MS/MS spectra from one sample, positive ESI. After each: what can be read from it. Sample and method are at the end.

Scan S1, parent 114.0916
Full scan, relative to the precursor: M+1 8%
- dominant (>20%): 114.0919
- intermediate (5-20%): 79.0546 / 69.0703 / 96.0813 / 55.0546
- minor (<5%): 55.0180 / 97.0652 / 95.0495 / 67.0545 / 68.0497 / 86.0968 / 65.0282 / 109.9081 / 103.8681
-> The ion is C6H12NO+. Possibly formed in the source. Retention 19.8 min. Collision energy 35.
Peak assignments: 55.0180: C3H3O+ (C3H9N lost) | 55.0546: C4H7+ (C2H5NO lost) | 67.0545: C5H7+ (CH5NO lost) | 68.0497: C4H6N+ (C2H6O lost) | 69.0703: C5H9+ (CH3NO lost) | 79.0546: C6H7+ (H2O + NH3 lost) | 86.0968: C5H12N+ (CO lost) | 96.0813: C6H10N+ (H2O lost) | 97.0652: C6H9O+ (NH3 lost) | 114.0919: C6H12NO+ precursor

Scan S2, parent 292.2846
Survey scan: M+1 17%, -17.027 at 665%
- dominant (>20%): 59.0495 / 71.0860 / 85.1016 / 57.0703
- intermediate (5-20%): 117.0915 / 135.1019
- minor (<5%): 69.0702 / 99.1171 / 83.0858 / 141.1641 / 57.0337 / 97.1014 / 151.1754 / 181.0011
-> C16H38NO3+; most likely C16H34O3 as [M+NH4]+. No structure assigned. Retention 19.5 min. Collision energy 35.
Peak assignments: 57.0703: C4H9+ | 59.0495: C3H7O+ | 71.0860: C5H11+ | 85.1016: C6H13+ | 117.0915: C6H13O2+ (C10H25NO lost) | 135.1019: C6H15O3+ (C10H23N lost)

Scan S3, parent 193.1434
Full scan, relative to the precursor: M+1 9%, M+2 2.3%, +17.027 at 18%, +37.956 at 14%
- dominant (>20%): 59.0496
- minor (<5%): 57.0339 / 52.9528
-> The ion is C9H21O4+. Retention 19.8 min. Collision energy 35.
Structure candidates for C9H20O4 [M+H]+, most likely first: 2-[2-(2-hydroxypropoxy)propoxy]propan-1-ol, CC(O)COC(C)COC(C)CO (0.28) | 3-[3-(3-hydroxypropoxy)propoxy]propan-1-ol, OCCCOCCCOCCCO (0.11) | CC(CO)OCCCOCCCO (in silico) (0.03) | something else (0.58)
Peak assignments: 57.0339: C3H5O+ (C6H16O3 lost) | 59.0496: C3H7O+ (C6H14O3 lost)

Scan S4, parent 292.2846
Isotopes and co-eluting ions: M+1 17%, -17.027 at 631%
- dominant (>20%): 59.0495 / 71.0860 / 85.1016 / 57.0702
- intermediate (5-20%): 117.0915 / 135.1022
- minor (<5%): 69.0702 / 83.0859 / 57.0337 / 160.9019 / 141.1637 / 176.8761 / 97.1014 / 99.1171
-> C16H38NO3+; most likely C16H34O3 as [M+NH4]+. No structure assigned. Retention 19.7 min. Collision energy 35.
Peak assignments: 57.0702: C4H9+ | 59.0495: C3H7O+ | 71.0860: C5H11+ | 85.1016: C6H13+ | 117.0915: C6H13O2+ (C10H25NO lost) | 135.1022: C6H15O3+ (C10H23N lost)

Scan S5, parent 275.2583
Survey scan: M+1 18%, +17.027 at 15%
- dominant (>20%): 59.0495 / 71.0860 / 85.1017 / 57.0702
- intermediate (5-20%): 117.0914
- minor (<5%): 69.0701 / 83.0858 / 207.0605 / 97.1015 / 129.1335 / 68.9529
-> C16H35O3+; most likely C16H34O3 as [M+H]+. No structure assigned. Retention 19.7 min. Collision energy 35.
Structure candidates for C16H34O3 [M+H]+, most likely first: 1-(1-decoxypropan-2-yloxy)propan-2-ol, CCCCCCCCCCOCC(C)OCC(C)O (0.11) | CC(C)CCCC(C)CCOCC(C)OCC(C)O (in silico) (0.08) | something else (0.81)
Peak assignments: 57.0702: C4H9+ | 59.0495: C3H7O+ | 69.0701: C5H9+ | 71.0860: C5H11+ | 85.1017: C6H13+ (C10H22O3 lost) | 117.0914: C6H13O2+ (C10H22O lost)

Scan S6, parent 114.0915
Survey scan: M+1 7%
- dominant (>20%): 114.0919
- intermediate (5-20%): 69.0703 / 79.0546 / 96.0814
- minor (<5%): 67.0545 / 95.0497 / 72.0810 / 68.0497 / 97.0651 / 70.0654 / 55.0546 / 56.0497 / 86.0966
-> The ion is C6H12NO+. Retention 19.9 min. Collision energy 35.
Peak assignments: 55.0546: C4H7+ (C2H5NO lost) | 56.0497: C3H6N+ (C3H6O lost) | 67.0545: C5H7+ (CH5NO lost) | 68.0497: C4H6N+ (C2H6O lost) | 69.0703: C5H9+ (CH3NO lost) | 70.0654: C4H8N+ (C2H4O lost) | 72.0810: C4H10N+ (C2H2O lost) | 79.0546: C6H7+ (H2O + NH3 lost) | 86.0966: C5H12N+ (CO lost) | 96.0814: C6H10N+ (H2O lost) | 97.0651: C6H9O+ (NH3 lost) | 114.0919: C6H12NO+ precursor

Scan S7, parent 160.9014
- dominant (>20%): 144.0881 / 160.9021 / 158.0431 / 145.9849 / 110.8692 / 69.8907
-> No annotation. Retention 19.9 min. Collision energy 35.

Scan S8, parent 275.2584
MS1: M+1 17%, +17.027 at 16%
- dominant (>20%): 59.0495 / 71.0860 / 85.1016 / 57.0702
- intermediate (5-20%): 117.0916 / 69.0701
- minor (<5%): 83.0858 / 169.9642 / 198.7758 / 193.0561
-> C16H35O3+; most likely C16H34O3 as [M+H]+. No structure assigned. Retention 19.9 min. Collision energy 35.
Structure candidates for C16H34O3 [M+H]+, most likely first: 1-(1-decoxypropan-2-yloxy)propan-2-ol, CCCCCCCCCCOCC(C)OCC(C)O (0.11) | CC(C)CCCC(C)CCOCC(C)OCC(C)O (in silico) (0.08) | something else (0.81)
Peak assignments: 57.0702: C4H9+ | 59.0495: C3H7O+ | 69.0701: C5H9+ | 71.0860: C5H11+ | 85.1016: C6H13+ (C10H22O3 lost) | 117.0916: C6H13O2+ (C10H22O lost)

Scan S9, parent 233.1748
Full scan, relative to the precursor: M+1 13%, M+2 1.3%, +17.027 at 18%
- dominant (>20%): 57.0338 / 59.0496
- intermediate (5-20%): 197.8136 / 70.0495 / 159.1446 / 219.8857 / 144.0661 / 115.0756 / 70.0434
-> The ion is C12H25O4+. Retention 19.7 min. Collision energy 35.
Structure candidates, most likely first: C=CCOCC(C)OCC(C)OCC(C)O as [M+H]+ (0.05) | Tetrapropylene glycol, CC(O)COC(C)COC(C)COC(C)CO as [M+H-H2O]+ (0.05) | something else (0.90)
Peak assignments: 57.0338: C3H5O+ (C9H20O3 lost) | 59.0496: C3H7O+ (C9H18O3 lost) | 115.0756: C6H11O2+ (C6H14O2 lost)

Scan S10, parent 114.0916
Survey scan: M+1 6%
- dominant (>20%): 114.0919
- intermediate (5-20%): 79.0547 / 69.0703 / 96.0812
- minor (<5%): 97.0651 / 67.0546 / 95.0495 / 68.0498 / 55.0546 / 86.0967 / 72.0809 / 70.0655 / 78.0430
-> The ion is C6H12NO+. Retention 19.6 min. Collision energy 35.
Peak assignments: 55.0546: C4H7+ (C2H5NO lost) | 67.0546: C5H7+ (CH5NO lost) | 68.0498: C4H6N+ (C2H6O lost) | 69.0703: C5H9+ (CH3NO lost) | 70.0655: C4H8N+ (C2H4O lost) | 72.0809: C4H10N+ (C2H2O lost) | 79.0547: C6H7+ (H2O + NH3 lost) | 86.0967: C5H12N+ (CO lost) | 96.0812: C6H10N+ (H2O lost) | 97.0651: C6H9O+ (NH3 lost) | 114.0919: C6H12NO+ precursor

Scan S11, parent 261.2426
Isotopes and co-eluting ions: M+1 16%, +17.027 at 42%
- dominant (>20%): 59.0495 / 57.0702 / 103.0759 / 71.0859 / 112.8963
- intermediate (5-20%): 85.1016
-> C15H33O3+; most likely C15H32O3 as [M+H]+. No structure assigned. Likely class: Organooxygen compounds. Retention 19.7 min. Collision energy 35.
Structure candidates for C15H32O3 [M+H]+, most likely first: 1-[2-(2-methoxyethoxy)ethoxy]decane, CCCCCCCCCCOCCOCCOC (0.45) | something else (0.55)
Peak assignments: 57.0702: C4H9+ | 59.0495: C3H7O+ | 71.0859: C5H11+ (C10H22O3 lost) | 85.1016: C6H13+ (C9H20O3 lost) | 103.0759: C5H11O2+ (C10H22O lost)

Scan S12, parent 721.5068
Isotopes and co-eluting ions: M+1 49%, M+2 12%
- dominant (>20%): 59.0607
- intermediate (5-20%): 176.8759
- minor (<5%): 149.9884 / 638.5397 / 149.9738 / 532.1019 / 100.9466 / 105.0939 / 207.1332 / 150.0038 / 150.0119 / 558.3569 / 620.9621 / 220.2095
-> The ion is C44H70N2O4P+. This ion alone may not settle the call. Retention 19.9 min. Collision energy 35.
Peak assignments: 59.0607: C2H7N2+

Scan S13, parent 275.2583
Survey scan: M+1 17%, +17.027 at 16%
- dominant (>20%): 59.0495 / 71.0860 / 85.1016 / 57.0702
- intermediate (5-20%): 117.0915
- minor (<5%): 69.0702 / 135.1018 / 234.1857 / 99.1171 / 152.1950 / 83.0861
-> C16H35O3+; most likely C16H34O3 as [M+H]+. No structure assigned. Retention 19.6 min. Collision energy 35.
Structure candidates for C16H34O3 [M+H]+, most likely first: 1-(1-decoxypropan-2-yloxy)propan-2-ol, CCCCCCCCCCOCC(C)OCC(C)O (0.11) | CC(C)CCCC(C)CCOCC(C)OCC(C)O (in silico) (0.08) | something else (0.81)
Peak assignments: 57.0702: C4H9+ | 59.0495: C3H7O+ | 71.0860: C5H11+ | 85.1016: C6H13+ (C10H22O3 lost) | 117.0915: C6H13O2+ (C10H22O lost)

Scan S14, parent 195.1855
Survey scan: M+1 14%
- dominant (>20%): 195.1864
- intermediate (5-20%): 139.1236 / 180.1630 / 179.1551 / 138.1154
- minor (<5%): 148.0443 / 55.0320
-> The ion is C12H23N2+. Retention 19.9 min. Collision energy 35.
Peak assignments: 139.1236: C8H15N2+ (C4H8 lost) | 179.1551: C11H19N2+ (CH4 lost) | 195.1864: C12H23N2+ precursor

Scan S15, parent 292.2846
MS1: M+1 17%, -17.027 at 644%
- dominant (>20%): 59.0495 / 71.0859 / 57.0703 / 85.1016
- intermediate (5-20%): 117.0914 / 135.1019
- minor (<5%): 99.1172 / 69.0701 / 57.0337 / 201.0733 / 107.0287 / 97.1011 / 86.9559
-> C16H38NO3+; most likely C16H34O3 as [M+NH4]+. No structure assigned. Retention 19.9 min. Collision energy 35.
Peak assignments: 57.0703: C4H9+ | 59.0495: C3H7O+ | 71.0859: C5H11+ | 85.1016: C6H13+ | 117.0914: C6H13O2+ (C10H25NO lost) | 135.1019: C6H15O3+ (C10H23N lost)

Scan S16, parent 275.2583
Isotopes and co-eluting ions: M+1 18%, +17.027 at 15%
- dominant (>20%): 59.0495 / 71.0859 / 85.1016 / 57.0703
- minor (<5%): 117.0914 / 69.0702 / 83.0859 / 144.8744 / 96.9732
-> C16H35O3+; most likely C16H34O3 as [M+H]+. No structure assigned. Retention 19.8 min. Collision energy 35.
Structure candidates for C16H34O3 [M+H]+, most likely first: 1-(1-decoxypropan-2-yloxy)propan-2-ol, CCCCCCCCCCOCC(C)OCC(C)O (0.11) | CC(C)CCCC(C)CCOCC(C)OCC(C)O (in silico) (0.08) | something else (0.81)
Peak assignments: 57.0703: C4H9+ | 59.0495: C3H7O+ | 71.0859: C5H11+ | 85.1016: C6H13+ (C10H22O3 lost) | 117.0914: C6H13O2+ (C10H22O lost)

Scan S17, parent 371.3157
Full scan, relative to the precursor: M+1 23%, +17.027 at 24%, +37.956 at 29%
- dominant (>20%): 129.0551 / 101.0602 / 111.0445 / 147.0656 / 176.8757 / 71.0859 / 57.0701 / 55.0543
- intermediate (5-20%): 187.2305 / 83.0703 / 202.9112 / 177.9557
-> Formula C22H42O4, ion [M+H]+. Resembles Di(2-ethylhexyl) adipate (CCCCC(CC)COC(=O)CCCCC(=O)OCC(CC)CCCC) but not peak for peak; possibly an isomer. (Lipids and lipid-like molecules / Fatty Acyls). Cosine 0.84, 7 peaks. Retention 19.8 min. Collision energy 35.
Peak assignments: 55.0543: C4H7+ | 57.0701: C4H9+ | 71.0859: C5H11+ | 101.0602: C5H9O2+ | 111.0445: C6H7O2+ | 129.0551: C6H9O3+ | 147.0656: C6H11O4+

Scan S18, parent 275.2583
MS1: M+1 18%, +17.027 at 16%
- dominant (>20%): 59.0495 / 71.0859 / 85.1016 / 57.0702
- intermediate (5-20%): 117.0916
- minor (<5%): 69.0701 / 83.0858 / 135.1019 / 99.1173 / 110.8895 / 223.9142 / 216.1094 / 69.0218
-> C16H35O3+; most likely C16H34O3 as [M+H]+. No structure assigned. Retention 19.7 min. Collision energy 35.
Structure candidates for C16H34O3 [M+H]+, most likely first: 1-(1-decoxypropan-2-yloxy)propan-2-ol, CCCCCCCCCCOCC(C)OCC(C)O (0.11) | CC(C)CCCC(C)CCOCC(C)OCC(C)O (in silico) (0.08) | something else (0.81)
Peak assignments: 57.0702: C4H9+ | 59.0495: C3H7O+ | 69.0701: C5H9+ | 71.0859: C5H11+ | 85.1016: C6H13+ (C10H22O3 lost) | 117.0916: C6H13O2+ (C10H22O lost)

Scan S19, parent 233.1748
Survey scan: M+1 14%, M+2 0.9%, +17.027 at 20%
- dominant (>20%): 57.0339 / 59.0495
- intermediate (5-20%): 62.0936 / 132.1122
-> The ion is C12H25O4+. Retention 19.8 min. Collision energy 35.
Structure candidates, most likely first: 3-[3-(3-prop-2-enoxypropoxy)propoxy]propan-1-ol, C=CCOCCCOCCCOCCCO as [M+H]+ (0.14) | Tetrapropylene glycol, CC(O)COC(C)COC(C)COC(C)CO as [M+H-H2O]+ (0.05) | something else (0.81)
Peak assignments: 57.0339: C3H5O+ (C9H20O3 lost) | 59.0495: C3H7O+ (C9H18O3 lost)

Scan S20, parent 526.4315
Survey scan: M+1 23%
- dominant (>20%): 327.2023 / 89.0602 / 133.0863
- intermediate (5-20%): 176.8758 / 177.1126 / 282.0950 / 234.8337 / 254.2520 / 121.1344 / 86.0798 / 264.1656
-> C27H60NO8+; most likely C27H56O8 as [M+NH4]+. No structure assigned. Likely class: Organooxygen compounds. Retention 19.7 min. Collision energy 35.
Structure candidates for C27H56O8 [M+NH4]+, most likely first: CCCCCCCCCCCC(C)OCCOCCOCCOCCOCCOCCOCCO (in silico) (0.07) | CCCCCCCCCCCCCOCCOCCOCCOCCOCCOCCOCCO (0.07) | something else (0.86)
Peak assignments: 327.2023: C14H31O8+ (C13H29N lost)

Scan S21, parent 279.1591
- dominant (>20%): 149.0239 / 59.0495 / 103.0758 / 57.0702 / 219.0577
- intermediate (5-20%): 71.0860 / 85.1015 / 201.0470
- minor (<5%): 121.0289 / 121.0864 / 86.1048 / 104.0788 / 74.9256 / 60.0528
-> The ion is C16H23O4+. Likely class: Benzene and substituted derivatives. Retention 19.9 min. Collision energy 35.
Structure candidates for C16H22O4 [M+H]+, most likely first: Octyl hydrogen phthalate, CCCCCCCCOC(=O)c1ccccc1C(=O)O (0.20) | Diisobutyl phthalate, CC(C)COC(=O)c1ccccc1C(=O)OCC(C)C (0.08) | Dibutyl phthalate, CCCCOC(=O)c1ccccc1C(=O)OCCCC (0.06) | something else (0.66)
Peak assignments: 57.0702: C4H9+ | 59.0495: C3H7O+ | 71.0860: C5H11+ | 85.1015: C6H13+ (C10H10O4 lost) | 103.0758: C5H11O2+ (C11H12O2 lost) | 121.0289: C7H5O2+ (C9H18O2 lost) | 121.0864: C5H13O3+ (C11H10O lost) | 149.0239: C8H5O3+ (C8H18O lost)

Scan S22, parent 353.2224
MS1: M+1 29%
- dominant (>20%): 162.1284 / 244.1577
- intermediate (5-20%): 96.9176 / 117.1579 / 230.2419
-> The ion is C22H29N2O2+. Retention 19.9 min. Collision energy 35.
Peak assignments: 162.1284: C11H16N+ (C11H13NO2 lost) | 244.1577: C15H20N2O+•

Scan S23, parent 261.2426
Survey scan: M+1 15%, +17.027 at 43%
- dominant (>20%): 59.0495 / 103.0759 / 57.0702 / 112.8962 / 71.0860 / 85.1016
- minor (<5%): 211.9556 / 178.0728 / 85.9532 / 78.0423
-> C15H33O3+; most likely C15H32O3 as [M+H]+. No structure assigned. Likely class: Organooxygen compounds. Retention 19.8 min. Collision energy 35.
Structure candidates for C15H32O3 [M+H]+, most likely first: 1-[2-(2-methoxyethoxy)ethoxy]decane, CCCCCCCCCCOCCOCCOC (0.45) | something else (0.55)
Peak assignments: 57.0702: C4H9+ | 59.0495: C3H7O+ | 71.0860: C5H11+ (C10H22O3 lost) | 85.1016: C6H13+ (C9H20O3 lost) | 103.0759: C5H11O2+ (C10H22O lost)

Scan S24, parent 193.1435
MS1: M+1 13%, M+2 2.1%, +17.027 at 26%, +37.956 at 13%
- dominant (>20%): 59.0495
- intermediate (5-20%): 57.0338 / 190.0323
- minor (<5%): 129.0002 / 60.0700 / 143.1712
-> The ion is C9H21O4+. Retention 19.6 min. Collision energy 35.
Structure candidates for C9H20O4 [M+H]+, most likely first: 2-[2-(2-hydroxypropoxy)propoxy]propan-1-ol, CC(O)COC(C)COC(C)CO (0.26) | CC(CO)OCCCOCCCO (in silico) (0.04) | something else (0.70)
Peak assignments: 57.0338: C3H5O+ (C6H16O3 lost) | 59.0495: C3H7O+ (C6H14O3 lost)

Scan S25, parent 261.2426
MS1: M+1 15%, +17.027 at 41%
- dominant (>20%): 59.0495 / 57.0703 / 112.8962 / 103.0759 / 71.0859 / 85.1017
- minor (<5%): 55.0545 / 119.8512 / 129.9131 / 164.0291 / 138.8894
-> C15H33O3+; most likely C15H32O3 as [M+H]+. No structure assigned. Likely class: Organooxygen compounds. Retention 19.9 min. Collision energy 35.
Structure candidates for C15H32O3 [M+H]+, most likely first: 1-[2-(2-methoxyethoxy)ethoxy]decane, CCCCCCCCCCOCCOCCOC (0.45) | something else (0.55)
Peak assignments: 57.0703: C4H9+ | 59.0495: C3H7O+ | 71.0859: C5H11+ (C10H22O3 lost) | 85.1017: C6H13+ (C9H20O3 lost) | 103.0759: C5H11O2+ (C10H22O lost)

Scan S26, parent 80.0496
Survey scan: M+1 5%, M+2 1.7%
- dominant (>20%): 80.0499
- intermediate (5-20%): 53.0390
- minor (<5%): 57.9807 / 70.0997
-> The ion is C5H6N+. Retention 19.8 min. Collision energy 35.
Peak assignments: 53.0390: C4H5+ (HCN lost) | 80.0499: C5H6N+ precursor

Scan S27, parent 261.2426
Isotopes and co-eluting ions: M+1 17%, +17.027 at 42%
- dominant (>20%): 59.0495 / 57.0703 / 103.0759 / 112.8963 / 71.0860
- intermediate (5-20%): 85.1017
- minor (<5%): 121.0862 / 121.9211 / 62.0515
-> C15H33O3+; most likely C15H32O3 as [M+H]+. No structure assigned. Likely class: Organooxygen compounds. Retention 19.6 min. Collision energy 35.
Structure candidates for C15H32O3 [M+H]+, most likely first: 1-[2-(2-methoxyethoxy)ethoxy]decane, CCCCCCCCCCOCCOCCOC (0.45) | something else (0.55)
Peak assignments: 57.0703: C4H9+ | 59.0495: C3H7O+ | 71.0860: C5H11+ (C10H22O3 lost) | 85.1017: C6H13+ (C9H20O3 lost) | 103.0759: C5H11O2+ (C10H22O lost)

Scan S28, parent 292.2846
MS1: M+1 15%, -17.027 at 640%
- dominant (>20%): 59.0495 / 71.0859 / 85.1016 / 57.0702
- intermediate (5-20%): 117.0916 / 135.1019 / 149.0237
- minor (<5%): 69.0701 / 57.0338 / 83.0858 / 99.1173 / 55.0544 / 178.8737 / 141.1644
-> C16H38NO3+; most likely C16H34O3 as [M+NH4]+. No structure assigned. Retention 19.6 min. Collision energy 35.
Peak assignments: 57.0702: C4H9+ | 59.0495: C3H7O+ | 71.0859: C5H11+ | 85.1016: C6H13+ | 117.0916: C6H13O2+ (C10H25NO lost) | 135.1019: C6H15O3+ (C10H23N lost)

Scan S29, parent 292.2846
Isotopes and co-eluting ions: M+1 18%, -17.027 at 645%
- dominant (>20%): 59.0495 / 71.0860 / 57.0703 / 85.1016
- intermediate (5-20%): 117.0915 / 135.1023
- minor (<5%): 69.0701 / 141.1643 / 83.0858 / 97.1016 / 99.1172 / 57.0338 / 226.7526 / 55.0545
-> C16H38NO3+; most likely C16H34O3 as [M+NH4]+. No structure assigned. Retention 19.8 min. Collision energy 35.
Peak assignments: 57.0703: C4H9+ | 59.0495: C3H7O+ | 71.0860: C5H11+ | 85.1016: C6H13+ | 117.0915: C6H13O2+ (C10H25NO lost) | 135.1023: C6H15O3+ (C10H23N lost)

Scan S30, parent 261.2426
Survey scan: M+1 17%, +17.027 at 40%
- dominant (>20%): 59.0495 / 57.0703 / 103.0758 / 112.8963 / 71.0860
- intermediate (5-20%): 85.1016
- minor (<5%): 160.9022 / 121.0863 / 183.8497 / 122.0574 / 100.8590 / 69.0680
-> C15H33O3+; most likely C15H32O3 as [M+H]+. No structure assigned. Retention 19.8 min. Collision energy 35.
Structure candidates for C15H32O3 [M+H]+, most likely first: 1-[2-(2-methoxyethoxy)ethoxy]decane, CCCCCCCCCCOCCOCCOC (0.45) | something else (0.55)
Peak assignments: 57.0703: C4H9+ | 59.0495: C3H7O+ | 71.0860: C5H11+ (C10H22O3 lost) | 85.1016: C6H13+ (C9H20O3 lost) | 103.0758: C5H11O2+ (C10H22O lost)

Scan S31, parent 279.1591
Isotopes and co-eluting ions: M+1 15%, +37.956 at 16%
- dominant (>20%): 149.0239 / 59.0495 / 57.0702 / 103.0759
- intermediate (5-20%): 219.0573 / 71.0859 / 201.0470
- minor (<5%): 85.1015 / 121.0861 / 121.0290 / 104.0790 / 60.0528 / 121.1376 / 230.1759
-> The ion is C16H23O4+. Likely class: Benzene and substituted derivatives. Retention 19.7 min. Collision energy 35.
Structure candidates for C16H22O4 [M+H]+, most likely first: Dibutyl phthalate, CCCCOC(=O)c1ccccc1C(=O)OCCCC (0.30) | Octyl hydrogen phthalate, CCCCCCCCOC(=O)c1ccccc1C(=O)O (0.07) | Diisobutyl phthalate, CC(C)COC(=O)c1ccccc1C(=O)OCC(C)C (0.06) | something else (0.57)
Peak assignments: 57.0702: C4H9+ | 59.0495: C3H7O+ | 71.0859: C5H11+ | 85.1015: C6H13+ (C10H10O4 lost) | 103.0759: C5H11O2+ (C11H12O2 lost) | 149.0239: C8H5O3+ (C8H18O lost)

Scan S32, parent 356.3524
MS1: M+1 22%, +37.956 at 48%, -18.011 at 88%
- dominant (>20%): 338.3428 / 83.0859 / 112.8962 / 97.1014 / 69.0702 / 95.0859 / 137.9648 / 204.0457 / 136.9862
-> The ion is C22H46NO2+. Retention 19.8 min. Collision energy 35.
Structure candidates, most likely first: N-butyl-12-hydroxyoctadecanamide, CCCCCCC(O)CCCCCCCCCCC(=O)NCCCC as [M+H]+ (0.11) | n-oleyldiethanolamine, CCCCCCCCC=CCCCCCCCCN(CCO)CCO as [M+H]+ (0.06) | Phytyl acetate, CC(=O)OCC=C(C)CCCC(C)CCCC(C)CCCC(C)C as [M+NH4]+ (0.03) | something else (0.80)
Peak assignments: 69.0702: C5H9+ | 83.0859: C6H11+ | 95.0859: C7H11+ | 97.1014: C7H13+ | 338.3428: C22H44NO+ (H2O lost)

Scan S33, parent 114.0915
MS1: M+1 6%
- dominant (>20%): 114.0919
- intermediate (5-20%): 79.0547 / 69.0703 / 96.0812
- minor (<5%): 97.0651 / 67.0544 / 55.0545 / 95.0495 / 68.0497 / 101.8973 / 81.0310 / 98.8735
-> The ion is C6H12NO+. Possibly formed in the source. Retention 19.7 min. Collision energy 35.
Peak assignments: 55.0545: C4H7+ (C2H5NO lost) | 67.0544: C5H7+ (CH5NO lost) | 68.0497: C4H6N+ (C2H6O lost) | 69.0703: C5H9+ (CH3NO lost) | 79.0547: C6H7+ (H2O + NH3 lost) | 96.0812: C6H10N+ (H2O lost) | 97.0651: C6H9O+ (NH3 lost) | 114.0919: C6H12NO+ precursor

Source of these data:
Source: Vibrio cholerae
Mass spectrometer: Thermo Fusion Orbitrap
This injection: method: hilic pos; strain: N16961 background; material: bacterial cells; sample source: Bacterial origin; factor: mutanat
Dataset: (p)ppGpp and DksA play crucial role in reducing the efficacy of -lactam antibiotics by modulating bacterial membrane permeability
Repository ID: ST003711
